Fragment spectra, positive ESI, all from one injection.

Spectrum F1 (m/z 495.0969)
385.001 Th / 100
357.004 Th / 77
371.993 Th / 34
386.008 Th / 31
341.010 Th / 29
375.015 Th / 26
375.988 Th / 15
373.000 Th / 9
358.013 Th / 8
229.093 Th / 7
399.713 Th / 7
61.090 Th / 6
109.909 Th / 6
No annotation. Elutes at 735 s.

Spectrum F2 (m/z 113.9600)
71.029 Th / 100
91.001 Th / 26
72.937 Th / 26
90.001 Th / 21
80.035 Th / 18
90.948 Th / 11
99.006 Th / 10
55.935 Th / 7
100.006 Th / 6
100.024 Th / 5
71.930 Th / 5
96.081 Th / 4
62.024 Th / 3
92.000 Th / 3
Unassigned. Elutes at 737 s.

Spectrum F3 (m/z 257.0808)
257.081 Th / 100 (C15H13O4+ precursor)
137.023 Th / 74 (C7H5O3+)
147.044 Th / 39 (C9H7O2+)
239.070 Th / 7 (C15H11O3+)
211.075 Th / 5 (C14H11O2+)
119.049 Th / 3 (C8H7O+)
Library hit: isoliquiritigenin; C15H12O4; [M+H]+; O=C(C=Cc1ccc(O)cc1)c1ccc(O)cc1O. Alternative with the same formula: Liquiritigenin (O=C1CC(c2ccc(O)cc2)Oc2cc(O)ccc21). Compound class: Phenylpropanoids and polyketides > Linear 1,3-diarylpropanoids. Elutes at 738 s.

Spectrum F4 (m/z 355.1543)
286.083 Th / 100 (C16H14O5+•)
229.086 Th / 12 (C14H13O3+)
287.086 Th / 11
165.055 Th / 6 (C9H9O3+)
201.054 Th / 5 (C12H9O3+)
Composition C21H23O5+; not identified further. Confidence 0.97. Elutes at 738 s.

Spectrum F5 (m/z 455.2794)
231.102 Th / 100 (C14H15O3+)
223.169 Th / 59 (C14H23O2+)
189.091 Th / 37 (C12H13O2+)
205.159 Th / 32 (C14H21O+)
89.060 Th / 25
119.086 Th / 17 (C9H11+)
125.096 Th / 15 (C8H13O+)
133.086 Th / 14
455.280 Th / 14 (C28H39O5+ precursor)
147.080 Th / 12 (C10H11O+)
185.097 Th / 12 (C13H13O+)
99.080 Th / 12 (C6H11O+)
215.107 Th / 12 (C14H15O2+)
163.148 Th / 11 (C12H19+)
143.107 Th / 11 (C8H15O2+)
95.086 Th / 11 (C7H11+)
147.117 Th / 10 (C11H15+)
107.086 Th / 10 (C8H11+)
187.148 Th / 10 (C14H19+)
109.101 Th / 10 (C8H13+)
413.269 Th / 9 (C26H37O4+)
133.101 Th / 9 (C10H13+)
437.269 Th / 8 (C28H37O4+)
233.118 Th / 8 (C14H17O3+)
203.107 Th / 8 (C13H15O2+)
145.101 Th / 7 (C11H13+)
149.097 Th / 7 (C10H13O+)
127.076 Th / 7 (C7H11O2+)
213.092 Th / 7 (C14H13O2+)
121.102 Th / 6 (C9H13+)
161.133 Th / 6 (C12H17+)
97.101 Th / 5 (C7H13+)
105.070 Th / 5 (C8H9+)
85.101 Th / 5 (C6H13+)
71.049 Th / 5 (C4H7O+)
201.092 Th / 5
Composition C28H39O5+; not identified further. Confidence 1.00. Elutes at 741 s.

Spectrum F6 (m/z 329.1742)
229.086 Th / 100 (C14H13O3+)
177.055 Th / 83 (C10H9O3+)
153.127 Th / 30 (C10H17O+)
85.065 Th / 27 (C5H9O+)
245.117 Th / 20 (C15H17O3+)
57.070 Th / 19 (C4H9+)
237.909 Th / 11
97.065 Th / 5 (C6H9O+)
157.101 Th / 5 (C12H13+)
142.078 Th / 5
260.089 Th / 5
230.089 Th / 4
265.902 Th / 4
223.169 Th / 4
98.984 Th / 4
201.091 Th / 3
227.071 Th / 3
Composition C20H25O4+; not identified further. Class: Coumarins and derivatives. Confidence 1.00. Elutes at 742 s.

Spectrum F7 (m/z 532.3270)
231.102 Th / 100 (C14H15O3+)
223.170 Th / 90 (C14H23O2+)
455.280 Th / 65 (C28H39O5+)
189.090 Th / 33 (C12H13O2+)
205.159 Th / 33 (C14H21O+)
185.096 Th / 15 (C13H13O+)
437.268 Th / 13 (C28H37O4+)
143.107 Th / 13 (C8H15O2+)
125.096 Th / 12 (C8H13O+)
419.261 Th / 7
107.086 Th / 7 (C8H11+)
215.107 Th / 7 (C14H15O2+)
456.285 Th / 7
109.101 Th / 6 (C8H13+)
187.148 Th / 6 (C14H19+)
119.085 Th / 5 (C9H11+)
147.117 Th / 5 (C11H15+)
99.081 Th / 5 (C6H11O+)
147.081 Th / 5 (C10H11O+)
232.105 Th / 5
163.149 Th / 4 (C12H19+)
219.101 Th / 4 (C13H15O3+)
127.075 Th / 4 (C7H11O2+)
205.086 Th / 4 (C12H13O3+)
149.096 Th / 4 (C10H13O+)
105.070 Th / 4 (C8H9+)
413.272 Th / 4
163.942 Th / 4
250.999 Th / 4
93.070 Th / 4
159.116 Th / 3
Ion C30H46NO7+, likely [M+NH4]+ of C30H42O7; structure open. Confidence 0.99. Elutes at 744 s.
Structure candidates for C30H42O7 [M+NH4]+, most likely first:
- Stemphone C, CC=C(C)C(OC(C)=O)C(C)C1=CC(=O)C2=C(OC3(C)CCC4OC(C(C)(C)O)CCC4(C)C3C2)C1=O, p=43%
- Anhydrocochlioquinone A, CCC(C)C(OC(C)=O)C(C)C1=CC(=O)C2=C(OC3C(=C2)C2(C)CCC(C(C)(C)O)OC2CC3C)C1=O, p=6%
- not listed, p=51%

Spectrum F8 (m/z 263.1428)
91.054 Th / 100 (C7H7+)
105.070 Th / 57 (C8H9+)
117.070 Th / 34 (C9H9+)
159.081 Th / 18 (C11H11O+)
263.144 Th / 15 (C19H19O+ precursor)
129.071 Th / 6 (C10H9+)
131.086 Th / 5 (C10H11+)
141.070 Th / 5 (C11H9+)
131.050 Th / 5 (C9H7O+)
105.034 Th / 3
133.065 Th / 3
237.909 Th / 3
Composition C19H19O+; not identified further. Class: Diarylheptanoids. Confidence 1.00. Elutes at 750 s.

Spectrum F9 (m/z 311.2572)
95.086 Th / 100 (C7H11+)
81.070 Th / 90 (C6H9+)
67.055 Th / 48 (C5H7+)
109.101 Th / 37 (C8H13+)
121.101 Th / 36 (C9H13+)
69.070 Th / 24 (C5H9+)
93.070 Th / 23 (C7H9+)
83.086 Th / 22 (C6H11+)
55.055 Th / 15 (C4H7+)
135.117 Th / 15 (C10H15+)
97.101 Th / 14 (C7H13+)
123.117 Th / 13 (C9H15+)
79.054 Th / 8 (C6H7+)
149.023 Th / 6
161.062 Th / 6
149.132 Th / 5 (C11H17+)
288.924 Th / 5
57.070 Th / 5 (C4H9+)
107.086 Th / 5 (C8H11+)
111.117 Th / 4 (C8H15+)
71.086 Th / 4
253.037 Th / 4
167.951 Th / 4
137.132 Th / 4
307.294 Th / 4
71.016 Th / 3
72.986 Th / 3
82.014 Th / 3
271.213 Th / 3
Composition C19H35O3+; not identified further. Class: Fatty Acyls. Confidence 1.00. Elutes at 758 s.

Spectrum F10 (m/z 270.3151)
270.315 Th / 100 (C18H40N+ precursor)
57.070 Th / 27 (C4H9+)
71.086 Th / 21 (C5H11+)
69.070 Th / 10 (C5H9+)
85.101 Th / 8 (C6H13+)
203.034 Th / 7
81.070 Th / 6
95.086 Th / 6
83.086 Th / 5 (C6H11+)
221.044 Th / 4
175.907 Th / 4
Composition C18H40N+; not identified further. Class: Organonitrogen compounds. Confidence 1.00. Elutes at 759 s.

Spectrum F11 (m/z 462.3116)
338.186 Th / 100 (C20H24N3O2+)
406.249 Th / 82 (C25H32N3O2+)
198.128 Th / 46 (C14H16N+)
266.190 Th / 40 (C19H24N+)
270.124 Th / 34 (C15H16N3O2+)
334.253 Th / 24 (C24H32N+)
69.070 Th / 22
210.128 Th / 21 (C15H16N+)
211.136 Th / 20 (C15H17N+•)
278.190 Th / 15 (C20H24N+)
279.197 Th / 15 (C20H25N+•)
407.253 Th / 12
264.174 Th / 12 (C19H22N+)
339.190 Th / 11
130.065 Th / 8 (C9H8N+ indolylmethyl (quinolinium))
282.123 Th / 8 (C16H16N3O2+)
326.186 Th / 7 (C19H24N3O2+)
350.187 Th / 6 (C21H24N3O2+)
212.143 Th / 5 (C15H18N+)
335.256 Th / 4
196.112 Th / 4 (C14H14N+)
236.143 Th / 4 (C17H18N+)
267.193 Th / 4
223.136 Th / 4
224.143 Th / 3 (C16H18N+)
222.128 Th / 3 (C16H16N+)
199.131 Th / 3
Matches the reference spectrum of echinulin. Formula C29H39N3O2, ion [M+H]+, structure C=CC(C)(C)c1[nH]c2c(CC=C(C)C)cc(CC=C(C)C)cc2c1CC1NC(=O)C(C)NC1=O. Belongs to Carboxylic acids and derivatives. Elutes at 761 s.

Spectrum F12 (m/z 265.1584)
117.070 Th / 100 (C9H9+)
91.054 Th / 71 (C7H7+)
143.086 Th / 18 (C11H11+)
105.070 Th / 12 (C8H9+)
161.097 Th / 11 (C11H13O+)
118.073 Th / 4
133.102 Th / 3
Composition C19H21O+; not identified further. Confidence 1.00. Elutes at 761 s.

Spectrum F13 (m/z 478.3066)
282.185 Th / 100 (C19H24NO+)
226.123 Th / 67 (C15H16NO+)
354.181 Th / 48 (C20H24N3O3+)
406.248 Th / 40 (C25H32N3O2+)
128.058 Th / 39
338.186 Th / 36 (C20H24N3O2+)
198.127 Th / 22 (C14H16N+)
69.070 Th / 20 (C5H9+)
422.248 Th / 20
214.122 Th / 18 (C14H16NO+)
410.244 Th / 17 (C24H32N3O3+)
266.191 Th / 15 (C19H24N+)
336.170 Th / 13 (C20H22N3O2+)
392.235 Th / 12
324.171 Th / 12 (C19H22N3O2+)
409.236 Th / 6
227.127 Th / 6
269.178 Th / 5
334.252 Th / 5 (C24H32N+)
268.107 Th / 5
270.124 Th / 5 (C15H16N3O2+)
342.181 Th / 5 (C19H24N3O3+)
323.163 Th / 4
200.107 Th / 4 (C13H14NO+)
283.189 Th / 4
86.097 Th / 4 (C5H12N+)
278.190 Th / 4
286.119 Th / 4
270.185 Th / 4
256.108 Th / 3
212.105 Th / 3
391.223 Th / 3
Ion C29H40N3O3+, likely [M+H]+ of C29H39N3O3; structure open. Confidence 0.96. Elutes at 763 s.

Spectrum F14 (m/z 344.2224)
344.223 Th / 100 (C21H30NO3+ precursor)
86.097 Th / 62 (C5H12N+ (*N1CCCCC1))
135.044 Th / 53 (C8H7O2+)
98.097 Th / 26 (C6H12N+)
112.076 Th / 11 (C6H10NO+ (*C(=O)N1CCCCC1))
89.060 Th / 10
84.081 Th / 5 (C5H10N+ tetrahydropyridinium (piperidine type))
163.075 Th / 3
303.145 Th / 3
241.179 Th / 3
93.048 Th / 3
148.018 Th / 3
69.070 Th / 2 (C5H9+)
63.912 Th / 2
Putatively Piperolein B (C21H29NO3, [M+H]+): O=C(CCCCCCC=Cc1ccc2c(c1)OCO2)N1CCCCC1. Compound class: Organoheterocyclic compounds / Benzodioxoles. Elutes at 768 s.

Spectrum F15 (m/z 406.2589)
151.075 Th / 100 (C9H11O2+)
389.232 Th / 46 (C23H33O5+)
181.086 Th / 35 (C10H13O3+)
221.154 Th / 33 (C14H21O2+)
251.164 Th / 29 (C15H23O3+)
184.074 Th / 28 (C9H12O4+•)
199.016 Th / 10
220.146 Th / 6
86.097 Th / 5
69.070 Th / 5 (C5H9+)
136.052 Th / 5
165.091 Th / 4
201.013 Th / 4
152.080 Th / 3
262.253 Th / 3
Composition C23H36NO5+; not identified further. Class: Dibenzylbutane lignans. Confidence 1.00. Elutes at 768 s.

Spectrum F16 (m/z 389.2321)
151.076 Th / 100 (C9H11O2+)
181.086 Th / 35 (C10H13O3+)
221.153 Th / 16 (C14H21O2+)
251.164 Th / 13 (C15H23O3+)
165.055 Th / 9 (C9H9O3+)
340.818 Th / 8
220.147 Th / 7
136.052 Th / 5
166.063 Th / 4
Composition C23H33O5+; not identified further. Confidence 0.99. Elutes at 770 s.

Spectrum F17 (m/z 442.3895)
442.390 Th / 100 (C26H52NO4+ precursor)
73.029 Th / 43 (C3H5O2+)
370.368 Th / 20 (C23H48NO2+)
256.227 Th / 15 (C15H30NO2+)
59.050 Th / 9 (C3H7O+)
57.070 Th / 8 (C4H9+)
302.233 Th / 7 (C16H32NO4+)
184.206 Th / 3 (C12H26N+)
71.086 Th / 3 (C5H11+)
371.370 Th / 2
117.091 Th / 2 (C6H13O2+)
206.906 Th / 2
152.017 Th / 1
Composition C26H52NO4+; not identified further. Confidence 0.90. Elutes at 771 s.

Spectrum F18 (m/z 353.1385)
195.029 Th / 100 (C9H7O5+)
297.076 Th / 42 (C17H13O5+)
233.081 Th / 35 (C13H13O4+)
251.091 Th / 9 (C13H15O5+)
177.018 Th / 8 (C9H5O4+)
353.138 Th / 8 (C21H21O5+ precursor)
121.065 Th / 6 (C8H9O+)
80.948 Th / 4
301.109 Th / 4
114.069 Th / 4
102.101 Th / 4
57.070 Th / 4
63.984 Th / 3
Composition C21H21O5+; not identified further. Confidence 0.99. Elutes at 773 s.

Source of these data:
Instrument: Q-Exactive plus
Material: NIH standard mixture
Method: MS1 resolution 35K, TOP4
Dose: concentration level 2
Run type: standard
Dataset: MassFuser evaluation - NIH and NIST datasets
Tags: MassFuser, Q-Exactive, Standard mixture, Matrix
